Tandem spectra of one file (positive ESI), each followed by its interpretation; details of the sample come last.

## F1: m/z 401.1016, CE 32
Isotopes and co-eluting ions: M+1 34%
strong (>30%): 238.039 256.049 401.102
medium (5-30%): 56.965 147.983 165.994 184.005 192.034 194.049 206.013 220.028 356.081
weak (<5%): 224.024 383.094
Unassigned. Retention 1.6 min.

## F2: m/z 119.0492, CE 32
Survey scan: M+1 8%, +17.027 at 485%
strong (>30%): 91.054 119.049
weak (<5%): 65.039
Composition C8H7O+; not identified further. Possibly formed in the source. (p = 1.00). Retention 1.5 min.
Peak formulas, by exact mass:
65.039 C5H5+ (C3H2O lost)
91.054 C7H7+ (CO lost)
119.049 C8H7O+ (precursor)

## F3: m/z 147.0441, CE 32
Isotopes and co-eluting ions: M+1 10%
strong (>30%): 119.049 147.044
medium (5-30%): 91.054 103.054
Composition C9H7O2+; not identified further. Possibly formed in the source. (p = 1.00). Retention 1.5 min.
Peak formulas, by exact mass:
91.054 C7H7+ (C2O2 lost)
103.054 C8H7+ (CO2 lost)
119.049 C8H7O+ (CO lost)
147.044 C9H7O2+ (precursor)

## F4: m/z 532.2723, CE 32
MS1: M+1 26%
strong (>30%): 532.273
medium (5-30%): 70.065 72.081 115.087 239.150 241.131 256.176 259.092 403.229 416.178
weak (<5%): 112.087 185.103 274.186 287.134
Likely formula C21H37N7O9 ([M+H]+, ion C21H38N7O9+). Class: Polypeptides. (p = 1.00). Retention 1.5 min.
Candidates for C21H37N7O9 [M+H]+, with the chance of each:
CC(C)C(N)C(=O)NC(CCCNC(=N)N)C(=O)NC(CCC(=O)O)C(=O)NC(CCC(=O)O)C(=O)O (in silico) (13%)
other (87%)
Peak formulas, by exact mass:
70.065 C4H8N+
72.081 C4H10N+
112.087 C5H10N3+
115.087 C5H11N2O+
185.103 C7H13N4O2+
239.150 C11H19N4O2+
241.131 C12H19NO4+•
256.176 C11H22N5O2+
259.092 C10H15N2O6+
403.229 C16H31N6O6+ (C5H7NO3 lost)
416.178 C16H26N5O8+ (C5H12N2O lost)
532.273 C21H38N7O9+ (precursor)

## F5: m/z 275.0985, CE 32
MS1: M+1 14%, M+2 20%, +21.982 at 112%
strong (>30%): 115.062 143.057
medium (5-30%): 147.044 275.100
Likely formula C9H14N4O6 ([M+H]+, ion C9H15N4O6+). (p = 0.98). Retention 1.5 min.
Peak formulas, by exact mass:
143.057 C4H7N4O2+ (C5H8O4 lost)
275.100 C9H15N4O6+ (precursor)

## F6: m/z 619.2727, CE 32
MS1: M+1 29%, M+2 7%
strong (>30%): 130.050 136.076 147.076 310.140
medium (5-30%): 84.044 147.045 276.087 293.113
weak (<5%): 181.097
Composition C28H39N6O10+; not identified further. Class: Carboxylic acids and derivatives. (p = 1.00). Retention 1.5 min.
Peak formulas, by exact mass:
84.044 C4H6NO+
130.050 C5H8NO3+
136.076 C8H10NO+
147.076 C5H11N2O3+
181.097 C9H13N2O2+
276.087 C14H14NO5+
293.113 C14H17N2O5+
310.140 C14H20N3O5+

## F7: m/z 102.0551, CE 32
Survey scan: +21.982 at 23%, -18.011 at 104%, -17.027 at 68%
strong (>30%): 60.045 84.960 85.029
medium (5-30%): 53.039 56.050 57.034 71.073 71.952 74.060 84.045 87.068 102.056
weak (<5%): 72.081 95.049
Composition C4H8NO2+; not identified further. Possibly formed in the source. (p = 0.99). Retention 1.6 min.
Peak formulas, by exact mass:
56.050 C3H6N+ (CH2O2 lost)
57.034 C3H5O+ (CH3NO lost)
60.045 C2H6NO+ (C2H2O lost)
74.060 C3H8NO+ (CO lost)
84.045 C4H6NO+ (H2O lost)
85.029 C4H5O2+ (NH3 lost)
102.056 C4H8NO2+ (precursor)

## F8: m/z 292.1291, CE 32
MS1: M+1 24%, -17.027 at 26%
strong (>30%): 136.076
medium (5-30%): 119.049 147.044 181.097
Composition C14H18N3O4+; not identified further. Class: Carboxylic acids and derivatives. (p = 1.00). Retention 1.5 min.
Candidates, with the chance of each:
NC(Cc1ccc(O)cc1)C(=O)NC1CCC(=O)NC1=O as [M+H]+ (15%)
tyrosylglutamine, NC(=O)CCC(NC(=O)C(N)Cc1ccc(O)cc1)C(=O)O as [M+H-H2O]+ (13%)
other (72%)
Peak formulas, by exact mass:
119.049 C8H7O+ (C6H11N3O3 lost)
136.076 C8H10NO+ (C6H8N2O3 lost)
147.044 C9H7O2+ (C5H11N3O2 lost)
181.097 C9H13N2O2+ (C5H5NO2 lost)

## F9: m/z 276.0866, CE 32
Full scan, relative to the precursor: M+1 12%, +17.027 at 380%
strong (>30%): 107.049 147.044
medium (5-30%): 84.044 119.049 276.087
Composition C14H14NO5+; not identified further. (p = 0.98). Retention 1.5 min.
Candidates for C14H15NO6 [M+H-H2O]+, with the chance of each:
O=C(O)CCC(NC(=O)C=Cc1ccc(O)cc1)C(=O)O (11%)
O=C(O)C1CCC(=O)N1C(Cc1ccc(O)cc1)C(=O)O (in silico) (3%)
other (86%)
Peak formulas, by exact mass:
84.044 C4H6NO+ (C10H8O4 lost)
107.049 C7H7O+ (C7H7NO4 lost)
119.049 C8H7O+ (C6H7NO4 lost)
147.044 C9H7O2+ (C5H7NO3 lost)
276.087 C14H14NO5+ (precursor)

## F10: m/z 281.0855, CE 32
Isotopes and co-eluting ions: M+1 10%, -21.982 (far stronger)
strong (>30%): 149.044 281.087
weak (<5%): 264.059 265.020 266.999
Likely formula C9H14N4O5 ([M+Na]+, ion C9H14N4NaO5+). (p = 0.99). Retention 1.5 min.
Candidates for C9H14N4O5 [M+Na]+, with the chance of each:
Acadesine, NC(=O)c1ncn(C2OC(CO)C(O)C2O)c1N (47%)
Nc1cn(C2OC(CO)C(O)C2O)c(=O)nc1N (4%)
other (49%)
Peak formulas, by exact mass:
149.044 C4H6N4NaO+ (C5H8O4 lost)
264.059 C9H11N3NaO5+ (NH3 lost)
281.087 C9H14N4NaO5+ (precursor)

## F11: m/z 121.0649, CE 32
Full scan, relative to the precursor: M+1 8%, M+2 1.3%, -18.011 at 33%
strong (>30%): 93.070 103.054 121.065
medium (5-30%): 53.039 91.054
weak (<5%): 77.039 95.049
Composition C8H9O+; not identified further. Possibly formed in the source. (p = 1.00). Retention 1.6 min.
Peak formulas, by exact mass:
53.039 C4H5+ (C4H4O lost)
77.039 C6H5+ (C2H4O lost)
91.054 C7H7+ (CH2O lost)
93.070 C7H9+ (CO lost)
95.049 C6H7O+ (C2H2 lost)
103.054 C8H7+ (H2O lost)
121.065 C8H9O+ (precursor)

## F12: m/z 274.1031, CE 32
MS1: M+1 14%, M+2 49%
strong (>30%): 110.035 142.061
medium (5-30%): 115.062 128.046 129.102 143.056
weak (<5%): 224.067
Likely formula C10H15N3O6 ([M+H]+, ion C10H16N3O6+). (p = 0.96). Retention 1.5 min.
Candidates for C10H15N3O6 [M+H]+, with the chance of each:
COC(=O)c1ncn(C2OC(CO)C(O)C2O)c1N (46%)
other (54%)
Peak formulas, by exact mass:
110.035 C4H4N3O+ (C6H12O5 lost)
128.046 C4H6N3O2+ (C6H10O4 lost)
129.102 C6H13N2O+ (C4H3NO5 lost)
142.061 C5H8N3O2+ (C5H8O4 lost)
224.067 C9H10N3O4+ (CH6O2 lost)

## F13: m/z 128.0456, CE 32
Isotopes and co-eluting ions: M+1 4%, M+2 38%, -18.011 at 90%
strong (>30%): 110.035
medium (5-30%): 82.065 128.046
Likely formula C4H5N3O2 ([M+H]+, ion C4H6N3O2+). Class: Azoles. (p = 0.99). Retention 1.5 min.
Candidates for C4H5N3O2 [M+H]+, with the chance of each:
4-amino-1H-imidazole-5-carboxylic acid, Nc1nc[nH]c1C(=O)O (6%)
5-amino-1H-pyrazole-4-carboxylic acid, Nc1[nH]ncc1C(=O)O (4%)
other (90%)
Peak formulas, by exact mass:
110.035 C4H4N3O+ (H2O lost)
128.046 C4H6N3O2+ (precursor)

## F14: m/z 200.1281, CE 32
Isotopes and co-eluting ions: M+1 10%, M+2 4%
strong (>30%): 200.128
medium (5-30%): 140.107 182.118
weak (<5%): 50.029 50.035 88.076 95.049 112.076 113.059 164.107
Likely formula C10H17NO3 ([M+H]+, ion C10H18NO3+). (p = 0.85). Retention 1.7 min.
Candidates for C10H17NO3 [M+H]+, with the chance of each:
O=C(O)CC1(O)CCN2CCCC2C1 (15%)
other (85%)
Peak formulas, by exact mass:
88.076 C4H10NO+ (C6H8O2 lost)
95.049 C6H7O+ (C4H11NO2 lost)
112.076 C6H10NO+ (C4H8O2 lost)
113.059 C6H9O2+ (C4H9NO lost)
140.107 C8H14NO+ (C2H4O2 lost)
164.107 C10H14NO+ (2 H2O lost)
182.118 C10H16NO2+ (H2O lost)
200.128 C10H18NO3+ (precursor)

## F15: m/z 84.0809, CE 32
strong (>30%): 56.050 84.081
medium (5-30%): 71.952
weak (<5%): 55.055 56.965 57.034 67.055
Composition C5H10N+; not identified further. (p = 1.00). Retention 1.6 min.
Candidates, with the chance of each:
Prolinol, OCC1CCCN1 as [M+H-H2O]+ (13%)
piperidin-3-ol, OC1CCCNC1 as [M+H-H2O]+ (10%)
Tetrahydropyridine, C1=CNCCC1 as [M+H]+ (5%)
other (72%)
Peak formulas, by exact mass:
55.055 C4H7+ (CH3N lost)
56.050 C3H6N+ (C2H4 lost)
67.055 C5H7+ (NH3 lost)
84.081 C5H10N+ (precursor)

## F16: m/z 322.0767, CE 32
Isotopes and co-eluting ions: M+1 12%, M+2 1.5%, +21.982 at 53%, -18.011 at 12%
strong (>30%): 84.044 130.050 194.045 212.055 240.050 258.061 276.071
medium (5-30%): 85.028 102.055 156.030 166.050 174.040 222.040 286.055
Likely formula C11H15NO10 ([M+H]+, ion C11H16NO10+). Class: Carboxylic acids and derivatives. (p = 0.99). Retention 1.7 min.
Candidates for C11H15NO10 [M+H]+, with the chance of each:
O=C(O)CCC(NC(=O)CC(O)(CC(=O)O)C(=O)O)C(=O)O (37%)
O=C(O)CCC(NC(=O)C(O)(CC(=O)O)CC(=O)O)C(=O)O (11%)
NC(CCC(=O)O)C(=O)OC(CC(=O)O)(CC(=O)O)C(=O)O (6%)
other (46%)
Peak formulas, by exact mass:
84.044 C4H6NO+
85.028 C4H5O2+
102.055 C4H8NO2+
130.050 C5H8NO3+ (C6H8O7 lost)
156.030 C6H6NO4+ (C5H10O6 lost)
166.050 C8H8NO3+ (C3H8O7 lost)
174.040 C6H8NO5+ (C5H8O5 lost)
194.045 C9H8NO4+ (C2H8O6 lost)
212.055 C9H10NO5+ (C2H6O5 lost)
222.040 C10H8NO5+ (CH8O5 lost)
240.050 C10H10NO6+ (CH6O4 lost)
258.061 C10H12NO7+ (CH2O2 + H2O lost)
276.071 C10H14NO8+ (CH2O2 lost)
286.055 C11H12NO8+ (2 H2O lost)

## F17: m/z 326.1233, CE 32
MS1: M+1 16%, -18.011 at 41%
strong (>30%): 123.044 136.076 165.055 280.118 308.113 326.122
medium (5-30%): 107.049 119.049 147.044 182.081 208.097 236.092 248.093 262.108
Composition C15H20NO7+; not identified further. Class: Carboxylic acids and derivatives. (p = 1.00). Retention 1.7 min.
Peak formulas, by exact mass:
107.049 C7H7O+
119.049 C8H7O+
123.044 C7H7O2+
136.076 C8H10NO+ (C7H10O6 lost)
147.044 C9H7O2+ (C6H13NO5 lost)
165.055 C9H9O3+ (C6H11NO4 lost)
182.081 C9H12NO3+ (C6H8O4 lost)
208.097 C11H14NO3+ (C4H6O4 lost)
236.092 C12H14NO4+ (C3H6O3 lost)
248.093 C13H14NO4+ (C2H6O3 lost)
262.108 C14H16NO4+ (CH2O2 + H2O lost)
280.118 C14H18NO5+ (CH2O2 lost)
308.113 C15H18NO6+ (H2O lost)
326.122 C15H20NO7+ (precursor)

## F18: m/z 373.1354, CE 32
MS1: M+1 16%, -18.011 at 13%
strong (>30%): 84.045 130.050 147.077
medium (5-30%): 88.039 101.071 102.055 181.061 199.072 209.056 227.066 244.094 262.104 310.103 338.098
Composition C14H21N4O8+; not identified further. (p = 1.00). Retention 1.6 min.
Peak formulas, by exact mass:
84.045 C4H6NO+
88.039 C3H6NO2+
101.071 C4H9N2O+
102.055 C4H8NO2+
130.050 C5H8NO3+
147.077 C5H11N2O3+
181.061 C8H9N2O3+ (C6H12N2O5 lost)
199.072 C8H11N2O4+ (C6H10N2O4 lost)
209.056 C9H9N2O4+ (C5H12N2O4 lost)
227.066 C9H11N2O5+ (C5H10N2O3 lost)
244.094 C9H14N3O5+ (C5H7NO3 lost)
262.104 C9H16N3O6+ (C5H5NO2 lost)
310.103 C13H16N3O6+ (CH5NO2 lost)
338.098 C14H16N3O7+ (H2O + NH3 lost)

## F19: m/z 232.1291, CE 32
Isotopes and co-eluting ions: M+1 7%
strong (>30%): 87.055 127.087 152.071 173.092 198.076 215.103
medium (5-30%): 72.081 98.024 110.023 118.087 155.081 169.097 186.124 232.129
Likely formula C9H17N3O4 ([M+H]+, ion C9H18N3O4+). Class: Carboxylic acids and derivatives. (p = 0.98). Retention 1.5 min.
Candidates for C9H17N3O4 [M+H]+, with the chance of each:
Asn-Val, CC(C)C(NC(=O)C(N)CC(N)=O)C(=O)O (32%)
other (68%)
Peak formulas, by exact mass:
72.081 C4H10N+ (C5H8N2O4 lost)
87.055 C3H7N2O+ (C6H11NO3 lost)
98.024 C4H4NO2+ (C5H14N2O2 lost)
110.023 C5H4NO2+ (C4H14N2O2 lost)
118.087 C5H12NO2+ (C4H6N2O2 lost)
127.087 C6H11N2O+ (C3H7NO3 lost)
152.071 C8H10NO2+ (CH8N2O2 lost)
155.081 C7H11N2O2+ (C2H7NO2 lost)
169.097 C8H13N2O2+ (CH5NO2 lost)
173.092 C7H13N2O3+ (C2H5NO lost)
186.124 C8H16N3O2+ (CH2O2 lost)
215.103 C9H15N2O4+ (NH3 lost)
232.129 C9H18N3O4+ (precursor)

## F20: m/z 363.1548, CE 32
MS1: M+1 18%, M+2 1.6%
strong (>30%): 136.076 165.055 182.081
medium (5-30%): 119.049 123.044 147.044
Composition C18H23N2O6+; not identified further. Class: Carboxylic acids and derivatives. (p = 1.00). Retention 1.5 min.
Peak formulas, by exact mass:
119.049 C8H7O+
123.044 C7H7O2+
136.076 C8H10NO+
147.044 C9H7O2+
165.055 C9H9O3+ (C9H14N2O3 lost)
182.081 C9H12NO3+ (C9H11NO3 lost)

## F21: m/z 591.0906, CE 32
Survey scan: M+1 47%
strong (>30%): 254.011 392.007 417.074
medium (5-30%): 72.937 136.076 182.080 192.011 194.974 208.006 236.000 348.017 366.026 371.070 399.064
Unknown. Retention 1.6 min.

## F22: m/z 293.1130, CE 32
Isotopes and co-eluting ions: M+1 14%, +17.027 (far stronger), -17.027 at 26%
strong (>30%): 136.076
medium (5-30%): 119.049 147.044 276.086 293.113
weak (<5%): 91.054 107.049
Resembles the [M+H]+ spectrum of tyrosyl-proline (NC(Cc1ccc(O)cc1)C(=O)N1CCCC1C(=O)O, m/z 279.1339); the precursor differs by +O -H2. So [M+H]+ of C14H16N2O5. The scaffold is a hypothesis. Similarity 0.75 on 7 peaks. Retention 1.5 min.
Peak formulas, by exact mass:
91.054 C7H7+
119.049 C8H7O+ (C6H10N2O4 lost)
136.076 C8H10NO+ (C6H7NO4 lost)
147.044 C9H7O2+ (C5H10N2O3 lost)
276.086 C14H14NO5+ (NH3 lost)
293.113 C14H17N2O5+ (precursor)

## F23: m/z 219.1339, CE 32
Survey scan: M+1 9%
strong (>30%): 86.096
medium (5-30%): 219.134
Likely formula C9H18N2O4 ([M+H]+, ion C9H19N2O4+). Class: Carboxylic acids and derivatives. (p = 1.00). Retention 1.5 min.
Candidates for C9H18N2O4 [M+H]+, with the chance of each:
isoleucylserine, CCC(C)C(N)C(=O)NC(CO)C(=O)O (24%)
other (76%)
Peak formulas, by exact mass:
86.096 C5H12N+ (C4H7NO4 lost)
219.134 C9H19N2O4+ (precursor)

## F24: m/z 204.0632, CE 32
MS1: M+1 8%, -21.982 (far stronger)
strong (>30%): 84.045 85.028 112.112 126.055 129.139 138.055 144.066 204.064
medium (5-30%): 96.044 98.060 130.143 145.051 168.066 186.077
Composition C9H11NNaO3+; not identified further. This ion alone may not settle the call. (p = 0.95). Retention 1.6 min.
Peak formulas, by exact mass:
84.045 C4H6NO+ (C5H5NaO2 lost)
85.028 C4H5O2+ (C5H6NNaO lost)
96.044 C5H6NO+ (C4H5NaO2 lost)
98.060 C5H8NO+ (C4H3NaO2 lost)
126.055 C6H8NO2+ (C3H3NaO lost)
138.055 C7H8NO2+ (C2H3NaO lost)
144.066 C6H10NO3+ (C3HNa lost)
145.051 C7H8NNaO+•
168.066 C8H10NO3+ (CHNa lost)
204.064 C9H11NNaO3+ (precursor)

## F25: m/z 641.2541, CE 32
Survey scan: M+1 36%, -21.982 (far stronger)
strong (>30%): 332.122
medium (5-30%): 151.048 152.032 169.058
Composition C28H38N6NaO10+; not identified further. This ion alone may not settle the call. (p = 0.98). Retention 1.5 min.
Peak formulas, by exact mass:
151.048 C5H8N2NaO2+
152.032 C5H7NNaO3+
169.058 C5H10N2NaO3+
332.122 C14H19N3NaO5+

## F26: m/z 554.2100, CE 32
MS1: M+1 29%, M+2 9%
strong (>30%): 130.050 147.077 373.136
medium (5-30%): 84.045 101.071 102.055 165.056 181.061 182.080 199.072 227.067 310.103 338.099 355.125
Likely formula C23H31N5O11 ([M+H]+, ion C23H32N5O11+). Class: Polypeptides. (p = 0.99). Retention 1.6 min.
Candidates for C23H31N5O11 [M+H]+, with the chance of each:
NC(=O)CCC(NC(=O)C(CC(=O)O)NC(=O)C(N)CCC(=O)O)C(=O)NC(Cc1ccc(O)cc1)C(=O)O (in silico) (11%)
NC(=O)CCC(NC(=O)CC(NC(=O)C(N)CCC(=O)O)C(=O)NC(Cc1ccc(O)cc1)C(=O)O)C(=O)O (in silico) (3%)
other (86%)
Peak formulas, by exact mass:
84.045 C4H6NO+
101.071 C4H9N2O+
102.055 C4H8NO2+
130.050 C5H8NO3+
147.077 C5H11N2O3+
165.056 C9H9O3+
181.061 C8H9N2O3+
182.080 C9H12NO3+
199.072 C8H11N2O4+
227.067 C9H11N2O5+
310.103 C13H16N3O6+
338.099 C14H16N3O7+
373.136 C14H21N4O8+ (C9H11NO3 lost)

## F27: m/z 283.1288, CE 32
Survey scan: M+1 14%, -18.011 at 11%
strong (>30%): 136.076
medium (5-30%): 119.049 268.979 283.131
Likely formula C13H18N2O5 ([M+H]+, ion C13H19N2O5+). Class: Carboxylic acids and derivatives. (p = 0.99). Retention 1.5 min.
Candidates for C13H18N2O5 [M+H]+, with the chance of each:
tyrosylthreonine, CC(O)C(NC(=O)C(N)Cc1ccc(O)cc1)C(=O)O (48%)
other (52%)
Peak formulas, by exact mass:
119.049 C8H7O+ (C5H12N2O4 lost)
136.076 C8H10NO+ (C5H9NO4 lost)
283.131 C13H19N2O5+ (precursor)

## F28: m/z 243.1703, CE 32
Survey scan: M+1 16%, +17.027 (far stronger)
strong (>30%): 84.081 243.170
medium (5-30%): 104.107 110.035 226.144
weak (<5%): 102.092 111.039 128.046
Composition C12H23N2O3+; not identified further. Class: Carboxylic acids and derivatives. (p = 0.99). Retention 1.5 min.
Peak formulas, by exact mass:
84.081 C5H10N+ (C7H13NO3 lost)
102.092 C5H12NO+ (C7H11NO2 lost)
104.107 C5H14NO+ (C7H9NO2 lost)
226.144 C12H20NO3+ (NH3 lost)
243.170 C12H23N2O3+ (precursor)

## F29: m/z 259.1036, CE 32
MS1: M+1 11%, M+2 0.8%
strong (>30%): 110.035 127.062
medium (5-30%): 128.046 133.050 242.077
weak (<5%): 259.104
Level 2: Acadesine | C9H14N4O5 | [M+H]+ | N=C(O)c1ncn(C2OC(CO)C(O)C2O)c1N. Class: Nucleosides, nucleotides, and analogues > Imidazole ribonucleosides and ribonucleotides. Retention 1.5 min.
Peak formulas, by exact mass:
110.035 C4H4N3O+ (C5H11NO4 lost)
127.062 C4H7N4O+ (C5H8O4 lost)
128.046 C4H6N3O2+ (C5H9NO3 lost)
133.050 C5H9O4+ (C4H6N4O lost)
242.077 C9H12N3O5+ (NH3 lost)
259.104 C9H15N4O5+ (precursor)

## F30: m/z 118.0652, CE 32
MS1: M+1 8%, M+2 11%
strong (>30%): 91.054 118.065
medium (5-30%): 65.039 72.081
Composition C8H8N+; not identified further. Class: Indoles and derivatives. (p = 1.00). Retention 1.6 min.
Peak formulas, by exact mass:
65.039 C5H5+ (C3H3N lost)
91.054 C7H7+ (HCN lost)
118.065 C8H8N+ (precursor)

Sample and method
Species: Homo sapiens
Instrument: Thermo Q Exactive HF-X Orbitrap
Clinical group: normal semen quality
Birth outcome: Not-live birth
Material: seminal plasma
This injection: chromatography: Reversed phase; Acquity UPLC HSS T3 C18 (100 x 2.1mm, 1.8um); seminal quality: NSQ
Project: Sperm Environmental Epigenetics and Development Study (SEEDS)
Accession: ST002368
